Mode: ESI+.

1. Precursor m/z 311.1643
311.1641 860 precursor
279.2321 26
255.1011 40
203.1065 31 C13H15O2+ (C7H8O lost)
177.0547 142 C10H9O3+ (C10H14 lost)
161.0961 999 C11H13O+ (C9H10O2 lost)
135.0442 665 C8H7O2+ methylenedioxybenzyl or methoxybenzoyl
109.1013 26 C8H13+
95.0860 50 C7H11+
81.0705 39
Result: [M+H]+ of Avobenzone (C20H22O3); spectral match. COc1ccc(C(=O)CC(=O)c2ccc(C(C)(C)C)cc2)cc1 No standard was run, so an isomer is possible. Belongs to Phenylpropanoids and polyketides > Linear 1,3-diarylpropanoids. tR 379 s.

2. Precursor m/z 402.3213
237.1488 25
147.0652 227 C6H11O4+
145.1223 24
129.0547 382 C6H9O3+
127.1119 999 C8H15O+
111.0444 393 C6H7O2+
109.1015 56 C8H13+
101.0601 268 C5H9O2+
85.0654 28
83.0497 49 C5H7O+
Result: Ion formula C22H44NO5+; adduct and structure open. Class: Fatty Acyls. tR 382 s.

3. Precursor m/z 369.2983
334.2823 171
226.1894 75
147.0653 800 C6H11O4+
129.0548 999 C6H9O3+
111.1173 132 C8H15+
111.0444 842 C6H7O2+
101.0602 776 C5H9O2+
95.0862 84 C7H11+
83.0497 172 C5H7O+
81.0706 86 C6H9+
Result: Likely formula C22H40O4 ([M+H]+, ion C22H41O4+). Class: Fatty Acyls. tR 382 s.

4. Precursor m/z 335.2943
335.2962 600 precursor
123.1171 285 C9H15+
121.1014 236 C9H13+
109.1015 575 C8H13+
107.0860 165 C8H11+
97.1017 166 C7H13+
95.0860 999 C7H11+
93.0703 183 C7H9+
83.0861 222 C6H11+
81.0705 975 C6H9+
Result: Ion formula C22H39O2+; adduct and structure open. tR 384 s.

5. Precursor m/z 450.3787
149.0233 162
145.1224 237 C8H17O2+
141.1275 999 C9H17O+
123.1172 109 C9H15+
97.1014 30
85.1018 100 C6H13+
85.0654 35
83.0861 21
81.0704 49 C6H9+
Result: Formula only (level 4): C24H48O6, [M+NH4]+. tR 385 s.

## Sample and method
Mass spectrometer: Q Exactive
Preparation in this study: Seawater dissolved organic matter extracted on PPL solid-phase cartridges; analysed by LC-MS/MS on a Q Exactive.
Sample: run type: pooled QC
Project: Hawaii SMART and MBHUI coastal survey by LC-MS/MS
